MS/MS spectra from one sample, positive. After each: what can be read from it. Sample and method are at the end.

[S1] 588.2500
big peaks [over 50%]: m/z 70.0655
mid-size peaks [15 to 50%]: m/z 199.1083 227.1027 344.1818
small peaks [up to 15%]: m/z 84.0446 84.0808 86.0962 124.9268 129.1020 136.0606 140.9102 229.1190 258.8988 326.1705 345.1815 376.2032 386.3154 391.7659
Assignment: Ion C24H38N5O12+, likely [M+H]+ of C24H37N5O12; structure open. Class: Polypeptides. RT = 1.3 min.
Structure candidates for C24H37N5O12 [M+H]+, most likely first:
CC(C)C(NC(=O)C(CCC(=O)O)NC(=O)C1CCCN1C(=O)C(CC(=O)O)NC(=O)C(N)CCC(=O)O)C(=O)O (in silico): 0.17
not listed: 0.83
Peaks:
345.1815: C19H25N2O4+
344.1818: C15H26N3O6+
326.1705: C15H24N3O5+
229.1190: C10H17N2O4+
227.1027: C10H15N2O4+
199.1083: C9H15N2O3+
136.0606: C4H10NO4+
129.1020: C6H13N2O+
84.0808: C5H10N+
84.0446: C4H6NO+
70.0655: C4H8N+

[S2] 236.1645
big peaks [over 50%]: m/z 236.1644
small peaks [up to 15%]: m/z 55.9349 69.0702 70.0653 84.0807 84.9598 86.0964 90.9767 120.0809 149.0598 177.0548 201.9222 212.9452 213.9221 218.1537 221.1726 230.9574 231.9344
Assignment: Ion formula C14H22NO2+; adduct and structure open. RT = 1.9 min.
Peaks:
236.1644: C14H22NO2+ (precursor)
218.1537: C14H20NO+ loss of H2O
149.0598: C9H9O2+ loss of C5H13N
120.0809: C8H10N+ loss of C6H12O2
86.0964: C5H12N+ loss of C9H10O2
84.0807: C5H10N+ loss of C9H12O2
70.0653: C4H8N+ loss of C10H14O2
69.0702: C5H9+ loss of C9H13NO2

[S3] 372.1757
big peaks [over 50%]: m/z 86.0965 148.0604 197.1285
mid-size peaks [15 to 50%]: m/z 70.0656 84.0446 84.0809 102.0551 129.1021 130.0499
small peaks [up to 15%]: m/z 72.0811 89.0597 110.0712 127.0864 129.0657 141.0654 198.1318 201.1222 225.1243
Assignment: Ion C16H26N3O7+, likely [M+H]+ of C16H25N3O7; structure open. Class: Polypeptides. RT = 1.8 min.
Structure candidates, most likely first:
CC(C)CC(NC(=O)C1CCC(=O)N1)C(=O)NC(CCC(=O)O)C(=O)O as [M+H]+ (in silico): 0.15
Glu-Leu-Glu, CC(C)CC(NC(=O)C(N)CCC(=O)O)C(=O)NC(CCC(=O)O)C(=O)O as [M+H-H2O]+: 0.10
not listed: 0.75
Peaks:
197.1285: C10H17N2O2+ loss of C6H9NO5
148.0604: C5H10NO4+
130.0499: C5H8NO3+
129.1021: C6H13N2O+
129.0657: C5H9N2O2+
102.0551: C4H8NO2+
86.0965: C5H12N+
84.0809: C5H10N+
84.0446: C4H6NO+
72.0811: C4H10N+
70.0656: C4H8N+

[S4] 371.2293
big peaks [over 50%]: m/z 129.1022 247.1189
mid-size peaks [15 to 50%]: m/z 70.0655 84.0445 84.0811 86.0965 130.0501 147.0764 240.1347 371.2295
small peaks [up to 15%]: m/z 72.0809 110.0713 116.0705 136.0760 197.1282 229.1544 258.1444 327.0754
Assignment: Ion formula C17H31N4O5+; adduct and structure open. RT = 1.3 min.
Peaks:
371.2295: C17H31N4O5+ (precursor)
258.1444: C11H20N3O4+ loss of C6H11NO
240.1347: C11H18N3O3+ loss of C6H13NO2
229.1544: C11H21N2O3+ loss of C6H10N2O2
197.1282: C10H17N2O2+ loss of C7H14N2O3
147.0764: C5H11N2O3+
136.0760: C8H10NO+
130.0501: C5H8NO3+
129.1022: C6H13N2O+
116.0705: C5H10NO2+
110.0713: C5H8N3+
86.0965: C5H12N+
84.0811: C5H10N+
84.0445: C4H6NO+
72.0809: C4H10N+
70.0655: C4H8N+

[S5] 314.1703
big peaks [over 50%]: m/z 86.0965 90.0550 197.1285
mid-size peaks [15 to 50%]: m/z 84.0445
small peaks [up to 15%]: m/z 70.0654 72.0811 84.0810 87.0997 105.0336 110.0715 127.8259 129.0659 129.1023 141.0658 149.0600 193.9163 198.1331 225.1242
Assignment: Ion formula C14H24N3O5+; adduct and structure open. RT = 1.8 min.
Peaks:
225.1242: C11H17N2O3+ loss of C3H7NO2
197.1285: C10H17N2O2+ loss of C4H7NO3
149.0600: C9H9O2+ loss of C5H15N3O3
141.0658: C6H9N2O2+ loss of C8H15NO3
129.1023: C6H13N2O+ loss of C8H11NO4
129.0659: C5H9N2O2+ loss of C9H15NO3
90.0550: C3H8NO2+
86.0965: C5H12N+
84.0810: C5H10N+
84.0445: C4H6NO+
72.0811: C4H10N+
70.0654: C4H8N+

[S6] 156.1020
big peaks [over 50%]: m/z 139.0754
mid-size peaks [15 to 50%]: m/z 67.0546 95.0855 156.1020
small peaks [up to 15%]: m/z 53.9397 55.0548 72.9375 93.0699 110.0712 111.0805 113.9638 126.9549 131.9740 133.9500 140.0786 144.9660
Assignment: Ion formula C8H14NO2+; adduct and structure open. RT = 1.9 min.
Peaks:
156.1020: C8H14NO2+ (precursor)
139.0754: C8H11O2+ loss of NH3
111.0805: C7H11O+ loss of CH3NO
95.0855: C7H11+ loss of CH3NO2
93.0699: C7H9+ loss of CH5NO2
67.0546: C5H7+ loss of C3H7NO2

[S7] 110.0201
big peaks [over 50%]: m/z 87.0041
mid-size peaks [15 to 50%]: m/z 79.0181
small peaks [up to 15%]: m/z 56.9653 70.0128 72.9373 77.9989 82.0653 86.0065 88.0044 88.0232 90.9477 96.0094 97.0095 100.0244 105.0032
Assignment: No confident match or formula. RT = 1.7 min

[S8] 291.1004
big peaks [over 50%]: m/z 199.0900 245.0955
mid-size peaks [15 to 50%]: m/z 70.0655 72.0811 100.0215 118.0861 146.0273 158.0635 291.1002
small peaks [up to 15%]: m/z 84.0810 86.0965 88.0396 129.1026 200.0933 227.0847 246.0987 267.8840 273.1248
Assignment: Ion C11H19N2O5S+, likely [M+H]+ of C11H18N2O5S; structure open. RT = 1.8 min.
Structure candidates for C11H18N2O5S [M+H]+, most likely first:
CC(C)C(NC(=O)C1CSCC(C(=O)O)N1)C(=O)O (in silico): 0.19
not listed: 0.81
Peaks:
291.1002: C11H19N2O5S+ (precursor)
245.0955: C10H17N2O3S+ loss of CH2O2
199.0900: C9H15N2OS+ loss of C2H4O4
158.0635: C7H12NOS+ loss of C4H7NO4
146.0273: C5H8NO2S+ loss of C6H11NO3
129.1026: C6H13N2O+ loss of C5H6O4S
118.0861: C5H12NO2+ loss of C6H7NO3S
100.0215: C4H6NS+ loss of C7H13NO5
86.0965: C5H12N+
84.0810: C5H10N+
72.0811: C4H10N+
70.0655: C4H8N+

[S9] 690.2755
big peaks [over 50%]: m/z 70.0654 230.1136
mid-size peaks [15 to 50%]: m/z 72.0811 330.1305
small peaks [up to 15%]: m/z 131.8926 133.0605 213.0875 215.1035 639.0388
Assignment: Ion C27H44N7O12S+, likely [M+H]+ of C27H43N7O12S; structure open. RT = 1.4 min.
Peaks:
230.1136: C9H16N3O4+
133.0605: C4H9N2O3+
72.0811: C4H10N+
70.0654: C4H8N+

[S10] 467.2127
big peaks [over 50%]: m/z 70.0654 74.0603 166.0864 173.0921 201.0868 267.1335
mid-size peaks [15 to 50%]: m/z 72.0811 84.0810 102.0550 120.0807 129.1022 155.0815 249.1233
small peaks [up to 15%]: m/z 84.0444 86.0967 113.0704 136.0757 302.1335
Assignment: Ion C21H31N4O8+, likely [M+H]+ of C21H30N4O8; structure open. RT = 1.7 min.
Structure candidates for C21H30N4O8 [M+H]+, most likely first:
CC(N)C(=O)NC(CCC(=O)O)C(=O)NC(C(=O)NC(Cc1ccccc1)C(=O)O)C(C)O: 0.46
not listed: 0.54
Peaks:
267.1335: C13H19N2O4+
249.1233: C13H17N2O3+
201.0868: C8H13N2O4+
173.0921: C7H13N2O3+
166.0864: C9H12NO2+
155.0815: C7H11N2O2+
136.0757: C8H10NO+
129.1022: C6H13N2O+
120.0807: C8H10N+
113.0704: C5H9N2O+
102.0550: C4H8NO2+
86.0967: C5H12N+
84.0810: C5H10N+
84.0444: C4H6NO+
74.0603: C3H8NO+
72.0811: C4H10N+
70.0654: C4H8N+

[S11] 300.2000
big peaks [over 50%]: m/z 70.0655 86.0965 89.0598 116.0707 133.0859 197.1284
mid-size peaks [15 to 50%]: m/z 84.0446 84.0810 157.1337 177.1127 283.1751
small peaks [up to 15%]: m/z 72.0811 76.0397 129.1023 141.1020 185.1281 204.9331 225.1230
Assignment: Ion formula C12H30NO7+; adduct and structure open. RT = 1.4 min.
Peaks:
283.1751: C12H27O7+ loss of NH3
133.0859: C6H13O3+ loss of C6H17NO4
89.0598: C4H9O2+

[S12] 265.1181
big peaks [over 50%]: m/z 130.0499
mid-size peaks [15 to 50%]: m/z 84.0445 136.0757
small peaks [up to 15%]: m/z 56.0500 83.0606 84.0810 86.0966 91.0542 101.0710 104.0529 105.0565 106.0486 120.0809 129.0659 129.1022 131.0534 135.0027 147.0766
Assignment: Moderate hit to Phenylacetylglutamine, N=C(O)CCC(N=C(O)Cc1ccccc1)C(=O)O; C13H16N2O4 as [M+H]+. The formula is firmer than the structure. RT = 1.5 min.
Peaks:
147.0766: C5H11N2O3+ loss of C8H6O
136.0757: C8H10NO+ loss of C5H7NO3
130.0499: C5H8NO3+ loss of C8H9NO
129.0659: C5H9N2O2+ loss of C8H8O2
101.0710: C4H9N2O+ loss of C9H8O3
91.0542: C7H7+ loss of C6H10N2O4
84.0445: C4H6NO+ loss of C9H11NO3
83.0606: C4H7N2+ loss of C9H10O4

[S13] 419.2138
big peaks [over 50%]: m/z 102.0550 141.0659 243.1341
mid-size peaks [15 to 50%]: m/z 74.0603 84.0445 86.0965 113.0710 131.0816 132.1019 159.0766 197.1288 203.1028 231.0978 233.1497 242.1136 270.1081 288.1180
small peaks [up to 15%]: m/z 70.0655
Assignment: Ion C17H31N4O8+, likely [M+H]+ of C17H30N4O8; structure open. RT = 1.1 min.
Peaks:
270.1081: C11H16N3O5+ loss of C6H15NO3
243.1341: C11H19N2O4+ loss of C6H12N2O4
242.1136: C10H16N3O4+ loss of C7H15NO4
233.1497: C10H21N2O4+ loss of C7H10N2O4
231.0978: C9H15N2O5+ loss of C8H16N2O3
203.1028: C8H15N2O4+
197.1288: C10H17N2O2+
159.0766: C6H11N2O3+
141.0659: C6H9N2O2+
132.1019: C6H14NO2+
131.0816: C5H11N2O2+
113.0710: C5H9N2O+
102.0550: C4H8NO2+
86.0965: C5H12N+
84.0445: C4H6NO+
74.0603: C3H8NO+
70.0655: C4H8N+

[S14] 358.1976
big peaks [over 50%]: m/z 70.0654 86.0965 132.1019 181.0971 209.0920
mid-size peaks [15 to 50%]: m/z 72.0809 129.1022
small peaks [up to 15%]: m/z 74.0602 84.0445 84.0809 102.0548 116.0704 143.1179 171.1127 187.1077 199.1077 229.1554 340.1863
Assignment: Ion C16H28N3O6+, likely [M+H]+ of C16H27N3O6; structure open. RT = 1.3 min.
Structure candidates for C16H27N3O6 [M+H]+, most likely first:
Pro-Glu-Ile, CCC(C)C(NC(=O)C(CCC(=O)O)NC(=O)C1CCCN1)C(=O)O: 0.12
Glu-Ile-Pro, CCC(C)C(NC(=O)C(N)CCC(=O)O)C(=O)N1CCCC1C(=O)O: 0.03
not listed: 0.85
Peaks:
229.1554: C11H21N2O3+ loss of C5H7NO3
209.0920: C10H13N2O3+ loss of C6H15NO3
187.1077: C8H15N2O3+ loss of C8H13NO3
181.0971: C9H13N2O2+ loss of C7H15NO4
143.1179: C7H15N2O+
132.1019: C6H14NO2+
129.1022: C6H13N2O+
102.0548: C4H8NO2+
86.0965: C5H12N+
84.0809: C5H10N+
84.0445: C4H6NO+
72.0809: C4H10N+
70.0654: C4H8N+

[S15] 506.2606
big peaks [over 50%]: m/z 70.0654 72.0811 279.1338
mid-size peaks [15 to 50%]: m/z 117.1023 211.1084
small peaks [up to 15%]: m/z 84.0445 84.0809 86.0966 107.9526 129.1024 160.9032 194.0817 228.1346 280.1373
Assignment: Ion C24H36N5O7+, likely [M+H]+ of C24H35N5O7; structure open. Class: Carboxylic acids and derivatives. RT = 1.5 min.
Structure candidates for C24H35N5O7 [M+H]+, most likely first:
CC(C)C(N)C(=O)NC(CCC(N)=O)C(=O)N1CCCC1C(=O)NC(Cc1ccc(O)cc1)C(=O)O (in silico): 0.12
not listed: 0.88
Peaks:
279.1338: C14H19N2O4+
228.1346: C10H18N3O3+
211.1084: C10H15N2O3+
194.0817: C10H12NO3+
129.1024: C6H13N2O+
117.1023: C5H13N2O+
86.0966: C5H12N+
84.0809: C5H10N+
84.0445: C4H6NO+
72.0811: C4H10N+
70.0654: C4H8N+

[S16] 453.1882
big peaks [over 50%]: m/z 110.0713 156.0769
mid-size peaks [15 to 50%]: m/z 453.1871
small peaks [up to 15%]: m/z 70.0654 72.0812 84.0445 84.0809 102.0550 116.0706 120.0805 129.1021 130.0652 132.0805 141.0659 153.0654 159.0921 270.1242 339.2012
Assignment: Ion formula C22H25N6O5+; adduct and structure open. Class: Carboxylic acids and derivatives. RT = 1.8 min.
Structure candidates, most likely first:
NC(CCC(=O)O)C(=O)NC(Cc1c[nH]c2ccccc12)C(=O)NC(Cc1cnc[nH]1)C(=O)O as [M+H-H2O]+: 0.20
O=C1CCC(C(=O)NC(Cc2c[nH]c3ccccc23)C(=O)NC(Cc2cnc[nH]2)C(=O)O)N1 as [M+H]+ (in silico): 0.12
not listed: 0.68
Peaks:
453.1871: C22H25N6O5+ (precursor)
156.0769: C6H10N3O2+
129.1021: C6H13N2O+
110.0713: C5H8N3+
102.0550: C4H8NO2+
84.0809: C5H10N+
72.0812: C4H10N+
70.0654: C4H8N+

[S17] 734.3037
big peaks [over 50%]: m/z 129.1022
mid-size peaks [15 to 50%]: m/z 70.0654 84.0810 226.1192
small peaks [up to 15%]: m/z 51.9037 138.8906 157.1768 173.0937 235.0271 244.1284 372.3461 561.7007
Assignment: Ion C29H48N7O13S+, likely [M+H]+ of C29H47N7O13S; structure open. Class: Polypeptides. RT = 1.4 min.
Structure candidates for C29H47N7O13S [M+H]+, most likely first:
CSCCC(NC(=O)C(CC(=O)O)NC(=O)C1CCCN1C(=O)C(CCC(=O)O)NC(=O)C(CCCCN)NC(=O)C(N)CC(=O)O)C(=O)O (in silico): 0.10
CSCCC(NC(=O)C(CC(=O)O)NC(=O)C1CCCN1C(=O)C(CCC(=O)O)NC(=O)C(CC(=O)O)NC(=O)C(N)CCCCN)C(=O)O (in silico): 0.04
not listed: 0.86
Peaks:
244.1284: C10H18N3O4+
235.0271: C8H11O6S+
226.1192: C10H16N3O3+
129.1022: C6H13N2O+
84.0810: C5H10N+
70.0654: C4H8N+

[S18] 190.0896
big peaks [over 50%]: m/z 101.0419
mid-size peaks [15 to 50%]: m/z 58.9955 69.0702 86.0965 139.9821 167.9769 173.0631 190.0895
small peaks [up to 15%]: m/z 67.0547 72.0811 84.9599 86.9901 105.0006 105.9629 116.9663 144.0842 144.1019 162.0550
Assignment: Ion C8H16NO2S+, likely [M+H]+ of C8H15NO2S; structure open. Class: Carboxylic acids and derivatives. RT = 1.2 min.
Structure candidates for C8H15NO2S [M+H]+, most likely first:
2-(2-methylpropyl)-1,3-thiazolidine-4-carboxylic acid, CC(C)CC1NC(C(=O)O)CS1: 0.10
2-butan-2-yl-1,3-thiazolidine-4-carboxylic acid, CCC(C)C1NC(C(=O)O)CS1: 0.10
2-butyl-1,3-thiazolidine-4-carboxylic acid, CCCCC1NC(C(=O)O)CS1: 0.07
2-(tert-butyl)-1,3-thiazolane-4-carboxylic acid, CC(C)(C)C1NC(C(=O)O)CS1: 0.04
2,2-diethyl-1,3-thiazolidine-4-carboxylic acid, CCC1(CC)NC(C(=O)O)CS1: 0.03
not listed: 0.66
Peaks:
190.0895: C8H16NO2S+ (precursor)
173.0631: C8H13O2S+ loss of NH3
144.0842: C7H14NS+ loss of CH2O2
105.0006: C3H5O2S+ loss of C5H11N
101.0419: C5H9S+ loss of C3H7NO2
86.9901: C3H3OS+ loss of C5H13NO
86.0965: C5H12N+ loss of C3H4O2S
72.0811: C4H10N+ loss of C4H6O2S
69.0702: C5H9+ loss of C3H7NO2S
67.0547: C5H7+ loss of C3H9NO2S
58.9955: C2H3S+ loss of C6H13NO2

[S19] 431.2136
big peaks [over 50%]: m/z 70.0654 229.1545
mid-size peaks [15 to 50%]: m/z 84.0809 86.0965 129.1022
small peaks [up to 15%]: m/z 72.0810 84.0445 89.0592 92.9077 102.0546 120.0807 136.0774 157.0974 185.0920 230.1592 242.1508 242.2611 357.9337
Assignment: Ion C18H31N4O8+, likely [M+H]+ of C18H30N4O8; structure open. RT = 1.6 min.
Peaks:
242.1508: C11H20N3O3+ loss of C7H11NO5
229.1545: C11H21N2O3+
129.1022: C6H13N2O+
86.0965: C5H12N+
84.0809: C5H10N+
84.0445: C4H6NO+
72.0810: C4H10N+
70.0654: C4H8N+

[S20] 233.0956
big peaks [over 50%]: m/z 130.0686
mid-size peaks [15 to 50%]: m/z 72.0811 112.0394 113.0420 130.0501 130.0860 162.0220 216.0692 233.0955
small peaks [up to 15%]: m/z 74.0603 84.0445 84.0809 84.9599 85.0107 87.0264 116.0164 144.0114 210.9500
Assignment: Ion C9H17N2O3S+, likely [M+H]+ of C9H16N2O3S; structure open. Class: Carboxylic acids and derivatives. RT = 1.1 min.
Structure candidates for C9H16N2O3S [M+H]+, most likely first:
CCCC1NC(C(=O)NCC(=O)O)CS1 (in silico): 0.12
CC(C)C1NC(C(=O)NCC(=O)O)CS1 (in silico): 0.05
not listed: 0.83
Peaks:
233.0955: C9H17N2O3S+ (precursor)
216.0692: C9H14NO3S+ loss of NH3
162.0220: C5H8NO3S+ loss of C4H9N
144.0114: C5H6NO2S+ loss of C4H11NO
130.0860: C6H12NO2+ loss of C3H5NOS
130.0686: C6H12NS+ loss of C3H5NO3
130.0501: C5H8NO3+ loss of C4H9NS
116.0164: C4H6NOS+ loss of C5H11NO2
113.0420: C6H9S+ loss of C3H8N2O3
112.0394: C5H6NO2+ loss of C4H11NOS
87.0264: C4H7S+ loss of C5H10N2O3
85.0107: C4H5S+ loss of C5H12N2O3
84.0809: C5H10N+ loss of C4H7NO3S
84.0445: C4H6NO+ loss of C5H11NO2S
74.0603: C3H8NO+ loss of C6H9NO2S
72.0811: C4H10N+ loss of C5H7NO3S

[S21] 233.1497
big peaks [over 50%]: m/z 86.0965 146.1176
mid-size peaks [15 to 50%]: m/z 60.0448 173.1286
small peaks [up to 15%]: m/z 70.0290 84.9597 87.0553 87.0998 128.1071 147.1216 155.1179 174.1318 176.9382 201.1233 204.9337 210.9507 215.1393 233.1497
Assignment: Ion formula C10H21N2O4+; adduct and structure open. Class: Carboxylic acids and derivatives. RT = 1.5 min.
Peaks:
233.1497: C10H21N2O4+ (precursor)
173.1286: C8H17N2O2+ loss of C2H4O2
146.1176: C7H16NO2+ loss of C3H5NO2
87.0553: C3H7N2O+ loss of C7H14O3
86.0965: C5H12N+ loss of C5H9NO4
70.0290: C3H4NO+ loss of C7H17NO3
60.0448: C2H6NO+ loss of C8H15NO3

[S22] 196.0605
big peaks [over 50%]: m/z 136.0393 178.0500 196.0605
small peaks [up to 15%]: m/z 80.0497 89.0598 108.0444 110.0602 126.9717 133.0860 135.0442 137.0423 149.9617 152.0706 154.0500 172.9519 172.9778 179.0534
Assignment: Ion C9H10NO4+, likely [M+H]+ of C9H9NO4; structure open. RT = 1.5 min.
Peaks:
196.0605: C9H10NO4+ (precursor)
178.0500: C9H8NO3+ loss of H2O
154.0500: C7H8NO3+ loss of C2H2O
152.0706: C8H10NO2+ loss of CO2
136.0393: C7H6NO2+ loss of C2H4O2
108.0444: C6H6NO+ loss of C3H4O3

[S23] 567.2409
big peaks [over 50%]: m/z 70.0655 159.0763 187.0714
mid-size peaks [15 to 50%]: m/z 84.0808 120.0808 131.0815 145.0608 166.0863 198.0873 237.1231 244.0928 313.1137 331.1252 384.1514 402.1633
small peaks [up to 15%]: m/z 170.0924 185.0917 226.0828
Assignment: Ion C24H35N6O10+, likely [M+H]+ of C24H34N6O10; structure open. Class: Polypeptides. RT = 1.9 min.
Peaks:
384.1514: C15H22N5O7+ loss of C9H13NO3
331.1252: C12H19N4O7+
244.0928: C9H14N3O5+
237.1231: C12H17N2O3+
226.0828: C9H12N3O4+
198.0873: C8H12N3O3+
187.0714: C7H11N2O4+
185.0917: C8H13N2O3+
170.0924: C7H12N3O2+
166.0863: C9H12NO2+
159.0763: C6H11N2O3+
145.0608: C5H9N2O3+
131.0815: C5H11N2O2+
120.0808: C8H10N+
84.0808: C5H10N+
70.0655: C4H8N+

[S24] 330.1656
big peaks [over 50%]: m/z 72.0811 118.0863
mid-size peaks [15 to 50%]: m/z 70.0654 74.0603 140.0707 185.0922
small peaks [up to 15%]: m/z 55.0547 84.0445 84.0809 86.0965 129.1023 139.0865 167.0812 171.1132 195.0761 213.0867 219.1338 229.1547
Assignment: Ion formula C14H24N3O6+; adduct and structure open. RT = 1.0 min.
Peaks:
229.1547: C11H21N2O3+ loss of C3H3NO3
219.1338: C9H19N2O4+ loss of C5H5NO2
213.0867: C9H13N2O4+ loss of C5H11NO2
195.0761: C9H11N2O3+ loss of C5H13NO3
185.0922: C8H13N2O3+ loss of C6H11NO3
171.1132: C8H15N2O2+ loss of C6H9NO4
167.0812: C8H11N2O2+ loss of C6H13NO4
140.0707: C7H10NO2+ loss of C7H14N2O4
139.0865: C7H11N2O+ loss of C7H13NO5
129.1023: C6H13N2O+
118.0863: C5H12NO2+
86.0965: C5H12N+
84.0809: C5H10N+
84.0445: C4H6NO+
74.0603: C3H8NO+
72.0811: C4H10N+
70.0654: C4H8N+
55.0547: C4H7+

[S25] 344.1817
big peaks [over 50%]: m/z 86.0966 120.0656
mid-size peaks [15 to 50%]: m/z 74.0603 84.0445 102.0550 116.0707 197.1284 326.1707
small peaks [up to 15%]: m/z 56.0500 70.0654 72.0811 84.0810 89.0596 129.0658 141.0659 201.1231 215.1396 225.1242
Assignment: Ion formula C15H26N3O6+; adduct and structure open. RT = 1.6 min.
Peaks:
326.1707: C15H24N3O5+ loss of H2O
225.1242: C11H17N2O3+ loss of C4H9NO3
215.1396: C10H19N2O3+ loss of C5H7NO3
201.1231: C9H17N2O3+ loss of C6H9NO3
197.1284: C10H17N2O2+ loss of C5H9NO4
141.0659: C6H9N2O2+
129.0658: C5H9N2O2+
120.0656: C4H10NO3+
116.0707: C5H10NO2+
102.0550: C4H8NO2+
89.0596: C4H9O2+
86.0966: C5H12N+
84.0445: C4H6NO+
74.0603: C3H8NO+
70.0654: C4H8N+
56.0500: C3H6N+

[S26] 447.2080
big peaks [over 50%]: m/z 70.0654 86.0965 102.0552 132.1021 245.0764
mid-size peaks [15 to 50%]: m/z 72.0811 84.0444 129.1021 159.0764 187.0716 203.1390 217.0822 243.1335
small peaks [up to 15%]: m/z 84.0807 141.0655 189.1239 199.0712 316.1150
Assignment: Ion C18H31N4O9+, likely [M+H]+ of C18H30N4O9; structure open. Class: Polypeptides. RT = 1.2 min.
Peaks:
245.0764: C9H13N2O6+
243.1335: C11H19N2O4+
217.0822: C8H13N2O5+
203.1390: C9H19N2O3+
199.0712: C8H11N2O4+
189.1239: C8H17N2O3+
187.0716: C7H11N2O4+
159.0764: C6H11N2O3+
141.0655: C6H9N2O2+
132.1021: C6H14NO2+
129.1021: C6H13N2O+
102.0552: C4H8NO2+
86.0965: C5H12N+
84.0807: C5H10N+
84.0444: C4H6NO+
72.0811: C4H10N+
70.0654: C4H8N+

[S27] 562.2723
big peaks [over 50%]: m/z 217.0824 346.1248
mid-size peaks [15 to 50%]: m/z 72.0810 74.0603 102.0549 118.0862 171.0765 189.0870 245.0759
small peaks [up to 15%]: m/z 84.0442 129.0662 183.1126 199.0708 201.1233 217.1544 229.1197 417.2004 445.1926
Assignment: Ion C23H40N5O11+, likely [M+H]+ of C23H39N5O11; structure open. Class: Polypeptides. RT = 1.5 min.
Structure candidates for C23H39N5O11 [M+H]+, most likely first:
CC(C)C(NC(=O)C(NC(=O)C(CCC(=O)O)NC(=O)C(CC(=O)O)NC(=O)C(N)C(C)O)C(C)C)C(=O)O (in silico): 0.14
CC(C)C(NC(=O)C(NC(=O)C(CCC(=O)O)NC(=O)C(CCC(=O)O)NC(=O)C(N)CO)C(C)C)C(=O)O (in silico): 0.03
not listed: 0.83
Peaks:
445.1926: C18H29N4O9+ loss of C5H11NO2
346.1248: C13H20N3O8+
217.1544: C10H21N2O3+
217.0824: C8H13N2O5+
201.1233: C9H17N2O3+
199.0708: C8H11N2O4+
189.0870: C7H13N2O4+
183.1126: C9H15N2O2+
171.0765: C7H11N2O3+
129.0662: C5H9N2O2+
118.0862: C5H12NO2+
102.0549: C4H8NO2+
84.0442: C4H6NO+
74.0603: C3H8NO+
72.0810: C4H10N+

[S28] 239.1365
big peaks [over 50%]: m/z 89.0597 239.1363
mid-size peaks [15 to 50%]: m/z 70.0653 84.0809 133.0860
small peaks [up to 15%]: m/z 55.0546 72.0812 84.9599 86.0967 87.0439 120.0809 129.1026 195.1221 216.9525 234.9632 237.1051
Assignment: Ion C10H20N2NaO3+, likely [M+Na]+ of C10H20N2O3; structure open. Class: Carboxylic acids and derivatives. This ion alone may not settle the call. RT = 1.8 min.
Peaks:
239.1363: C10H20N2NaO3+ (precursor)
133.0860: C6H13O3+ loss of C4H7N2Na
129.1026: C6H13N2O+ loss of C4H7NaO2
120.0809: C8H10N+ loss of C2H10NNaO3
89.0597: C4H9O2+ loss of C6H11N2NaO
87.0439: C4H7O2+ loss of C6H13N2NaO
86.0967: C5H12N+ loss of C5H8NNaO3
84.0809: C5H10N+ loss of C5H10NNaO3
72.0812: C4H10N+ loss of C6H10NNaO3
70.0653: C4H8N+ loss of C6H12NNaO3
55.0546: C4H7+ loss of C6H13N2NaO3

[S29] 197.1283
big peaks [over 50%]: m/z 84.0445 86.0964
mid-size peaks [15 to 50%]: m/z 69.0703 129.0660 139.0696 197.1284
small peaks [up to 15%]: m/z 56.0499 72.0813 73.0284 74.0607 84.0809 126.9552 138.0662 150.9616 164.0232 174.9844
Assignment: Ion formula C10H17N2O2+; adduct and structure open. Class: Carboxylic acids and derivatives. RT = 1.9 min.
Structure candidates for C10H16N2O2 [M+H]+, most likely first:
Fasoracetam, O=C1CCC(C(=O)N2CCCCC2)N1: 0.17
not listed: 0.83
Peaks:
197.1284: C10H17N2O2+ (precursor)
129.0660: C5H9N2O2+ loss of C5H8
86.0964: C5H12N+ loss of C5H5NO2
84.0809: C5H10N+ loss of C5H7NO2
84.0445: C4H6NO+ loss of C6H11NO
74.0607: C3H8NO+ loss of C7H9NO
73.0284: C3H5O2+ loss of C7H12N2
72.0813: C4H10N+ loss of C6H7NO2
69.0703: C5H9+ loss of C5H8N2O2
56.0499: C3H6N+ loss of C7H11NO2

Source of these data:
Species: Homo sapiens
Acquired on: Q Exactive
Preparation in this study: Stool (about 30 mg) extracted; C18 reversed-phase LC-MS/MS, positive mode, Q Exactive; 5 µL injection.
Clinical group: inflammatory bowel disease
Method: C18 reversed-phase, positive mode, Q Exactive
Material: feces
Data set: SEED - Hyperbaric
